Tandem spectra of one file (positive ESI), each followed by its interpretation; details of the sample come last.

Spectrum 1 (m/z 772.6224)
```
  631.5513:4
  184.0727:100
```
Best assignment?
Lipid: PC O-36:2 (C44H86NO7P, [M+H]+). Sum composition; the individual chains are not resolved.
Assigned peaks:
  184.0727: C5H15NO4P+

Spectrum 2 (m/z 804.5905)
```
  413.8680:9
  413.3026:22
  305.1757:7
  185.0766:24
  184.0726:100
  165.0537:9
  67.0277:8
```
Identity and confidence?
Composition C47H83NO7P+; not identified further. (p = 0.98).
Assigned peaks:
  184.0726: C5H15NO4P+
  165.0537: C9H9O3+

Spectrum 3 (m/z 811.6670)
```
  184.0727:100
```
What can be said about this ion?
sphingomyelin; SM 42:3;O2; C47H91N2O6P; [M+H]+.
Assigned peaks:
  184.0727: C5H15NO4P+

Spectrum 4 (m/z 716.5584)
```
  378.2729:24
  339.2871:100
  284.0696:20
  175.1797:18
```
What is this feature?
Composition C40H79NO7P+; not identified further. (p = 0.97).
Assigned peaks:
  339.2871: C21H39O3+

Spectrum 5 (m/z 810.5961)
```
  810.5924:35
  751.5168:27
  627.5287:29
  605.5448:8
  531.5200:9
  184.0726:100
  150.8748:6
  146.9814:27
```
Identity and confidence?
Composition C44H86NNaO8P+; not identified further. (p = 0.95).
Assigned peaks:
  810.5924: C44H86NNaO8P+ precursor
  627.5287: C39H72NaO4+
  605.5448: C37H74NaO4+
  146.9814: C2H5NaO4P+

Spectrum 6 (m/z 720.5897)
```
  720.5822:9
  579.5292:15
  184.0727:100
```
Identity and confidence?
ether phosphatidylcholine; PC O-32:0; C40H82NO7P; [M+H]+.
Assigned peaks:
  720.5822: C40H83NO7P+ precursor
  184.0727: C5H15NO4P+

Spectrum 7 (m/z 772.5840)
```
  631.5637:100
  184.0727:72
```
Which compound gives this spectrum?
Composition C43H83NO8P+; not identified further. (p = 1.00).
Assigned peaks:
  631.5637: C41H75O4+
  184.0727: C5H15NO4P+

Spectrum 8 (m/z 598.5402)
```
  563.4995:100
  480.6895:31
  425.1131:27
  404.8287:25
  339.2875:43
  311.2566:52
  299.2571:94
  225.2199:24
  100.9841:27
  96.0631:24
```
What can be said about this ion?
[M+NH4]+ of DG 33:1, C36H68O5 (rule-based lipid annotation). Only the total of carbons and double bonds is known.
Assigned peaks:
  563.4995: C36H67O4+ (H2O + NH3 lost)
  339.2875: C21H39O3+
  311.2566: C19H35O3+
  299.2571: C18H35O3+
  225.2199: C15H29O+

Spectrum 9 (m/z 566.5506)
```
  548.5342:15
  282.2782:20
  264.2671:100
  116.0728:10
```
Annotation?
Likely formula C36H71NO3 ([M+H]+, ion C36H72NO3+). (p = 1.00).
Assigned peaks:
  282.2782: C18H36NO+
  264.2671: C18H34N+

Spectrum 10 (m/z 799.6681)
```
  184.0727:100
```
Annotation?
Lipid: SM 41:2;O2 (C46H91N2O6P, [M+H]+).
Assigned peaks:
  184.0727: C5H15NO4P+

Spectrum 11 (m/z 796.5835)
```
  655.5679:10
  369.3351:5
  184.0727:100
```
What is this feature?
Composition C45H83NO8P+; not identified further. (p = 1.00).
Assigned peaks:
  369.3351: C23H45O3+
  184.0727: C5H15NO4P+

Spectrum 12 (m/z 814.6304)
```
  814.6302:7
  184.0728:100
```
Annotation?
Likely formula C46H88NO8P ([M+H]+, ion C46H89NO8P+). (p = 1.00).
Assigned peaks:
  814.6302: C46H89NO8P+ precursor
  184.0728: C5H15NO4P+

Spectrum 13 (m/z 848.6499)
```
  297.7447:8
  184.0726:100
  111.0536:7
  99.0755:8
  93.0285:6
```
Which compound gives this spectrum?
Lipid: PC O-42:6 (C50H90NO7P, [M+H]+).
Assigned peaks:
  184.0726: C5H15NO4P+

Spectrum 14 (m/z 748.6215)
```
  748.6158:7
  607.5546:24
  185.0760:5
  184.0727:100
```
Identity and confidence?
Level 3: PC O-34:0 | C42H86NO7P | [M+H]+. Only the total of carbons and double bonds is known.
Assigned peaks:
  748.6158: C42H87NO7P+ precursor
  184.0727: C5H15NO4P+

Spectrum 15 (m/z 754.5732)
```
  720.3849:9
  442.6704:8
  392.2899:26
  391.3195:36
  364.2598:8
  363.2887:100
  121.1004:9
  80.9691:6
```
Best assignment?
Composition C43H81NO7P+; not identified further. (p = 1.00).
Assigned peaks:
  392.2899: C20H43NO4P+
  391.3195: C25H43O3+
  364.2598: C18H39NO4P+
  363.2887: C23H39O3+
  121.1004: C9H13+

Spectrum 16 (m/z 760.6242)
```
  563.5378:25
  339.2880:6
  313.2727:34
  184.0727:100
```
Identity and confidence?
Lipid: PC O-35:1 (C43H86NO7P, [M+H]+).
Assigned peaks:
  563.5378: C37H71O3+
  339.2880: C21H39O3+
  313.2727: C19H37O3+
  184.0727: C5H15NO4P+

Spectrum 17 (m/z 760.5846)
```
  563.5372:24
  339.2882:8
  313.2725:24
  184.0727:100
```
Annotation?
Fragments are those of a phosphatidylcholine. Mass fits PC 34:1, C42H82NO8P, as [M+H]+.
Assigned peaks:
  563.5372: C37H71O3+
  339.2882: C21H39O3+
  313.2725: C19H37O3+
  184.0727: C5H15NO4P+

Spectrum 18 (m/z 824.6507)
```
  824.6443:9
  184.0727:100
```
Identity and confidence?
Level 3: PC O-40:4 | C48H90NO7P | [M+H]+.
Assigned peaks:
  824.6443: C48H91NO7P+ precursor
  184.0727: C5H15NO4P+

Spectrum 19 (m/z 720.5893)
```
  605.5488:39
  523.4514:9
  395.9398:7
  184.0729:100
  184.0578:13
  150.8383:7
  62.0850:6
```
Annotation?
ether phosphatidylcholine; PC O-32:0; C40H82NO7P; [M+H]+. Only the total of carbons and double bonds is known.
Assigned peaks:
  605.5488: C39H73O4+
  184.0729: C5H15NO4P+

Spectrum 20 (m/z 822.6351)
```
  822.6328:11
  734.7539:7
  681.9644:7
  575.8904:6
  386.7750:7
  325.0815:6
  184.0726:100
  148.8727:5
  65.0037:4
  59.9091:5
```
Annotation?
[M+H]+ of PC O-40:5, C48H88NO7P (rule-based lipid annotation).
Assigned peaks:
  822.6328: C48H89NO7P+ precursor
  325.0815: C15H18O6P+
  184.0726: C5H15NO4P+

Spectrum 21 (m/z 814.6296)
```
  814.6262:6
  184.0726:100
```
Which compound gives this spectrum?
phosphatidylcholine; PC 38:2; C46H88NO8P; [M+H]+.
Assigned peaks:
  814.6262: C46H89NO8P+ precursor
  184.0726: C5H15NO4P+

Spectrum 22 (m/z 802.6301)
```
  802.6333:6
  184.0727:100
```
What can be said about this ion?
Likely formula C45H88NO8P ([M+H]+, ion C45H89NO8P+). (p = 1.00).
Assigned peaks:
  802.6333: C45H89NO8P+ precursor
  184.0727: C5H15NO4P+

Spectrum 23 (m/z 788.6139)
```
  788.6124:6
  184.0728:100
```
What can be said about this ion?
Likely formula C44H86NO8P ([M+H]+, ion C44H87NO8P+). (p = 0.92).
Assigned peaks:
  788.6124: C44H87NO8P+ precursor
  184.0728: C5H15NO4P+

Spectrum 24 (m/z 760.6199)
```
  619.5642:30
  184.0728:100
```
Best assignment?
[M+H]+ of PC O-35:1, C43H86NO7P (rule-based lipid annotation).
Assigned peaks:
  619.5642: C40H75O4+
  184.0728: C5H15NO4P+

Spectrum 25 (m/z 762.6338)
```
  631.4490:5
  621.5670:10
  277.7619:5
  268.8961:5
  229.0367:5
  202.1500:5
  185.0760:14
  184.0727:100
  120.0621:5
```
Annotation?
ether phosphatidylcholine; PC O-35:0; C43H88NO7P; [M+H]+.
Assigned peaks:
  184.0727: C5H15NO4P+

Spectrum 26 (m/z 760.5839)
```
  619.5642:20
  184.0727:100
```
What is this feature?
Composition C42H83NO8P+; not identified further. (p = 0.99).
Assigned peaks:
  619.5642: C40H75O4+
  184.0727: C5H15NO4P+

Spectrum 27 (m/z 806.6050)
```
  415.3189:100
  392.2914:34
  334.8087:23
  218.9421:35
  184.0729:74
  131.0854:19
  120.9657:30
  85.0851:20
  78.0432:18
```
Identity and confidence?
Composition C47H85NO7P+; not identified further. (p = 0.94).
Assigned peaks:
  415.3189: C27H43O3+
  392.2914: C20H43NO4P+
  184.0729: C5H15NO4P+
  131.0854: C10H11+

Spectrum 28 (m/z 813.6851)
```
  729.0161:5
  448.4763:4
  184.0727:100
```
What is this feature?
Fragments are those of a sphingomyelin. Mass fits SM 42:2;O2, C47H93N2O6P, as [M+H]+. Only the total of carbons and double bonds is known.
Assigned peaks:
  184.0727: C5H15NO4P+

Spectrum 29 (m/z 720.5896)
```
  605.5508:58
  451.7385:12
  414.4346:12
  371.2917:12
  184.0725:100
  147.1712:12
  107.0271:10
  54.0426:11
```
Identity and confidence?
Level 3: PC O-32:0 | C40H82NO7P | [M+H]+.
Assigned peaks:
  371.2917: C25H39O2+
  184.0725: C5H15NO4P+

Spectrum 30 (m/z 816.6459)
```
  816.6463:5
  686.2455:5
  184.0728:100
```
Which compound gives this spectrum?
[M+H]+ of PC 38:1, C46H90NO8P. (p = 0.94).
Assigned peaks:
  816.6463: C46H91NO8P+ precursor
  184.0728: C5H15NO4P+

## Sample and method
Species: Homo sapiens
Instrument: Thermo Q Exactive Orbitrap
Sample metadata: material: prostate cancer cells; genotype: empty vector control; strain: CWR22res; extract: butanol-methanol 1:1; condition: CWR22res_EV; chromatography: Reversed phase; Acquity CSH C18 (100 x 2.1mm, 1.7um)
Study: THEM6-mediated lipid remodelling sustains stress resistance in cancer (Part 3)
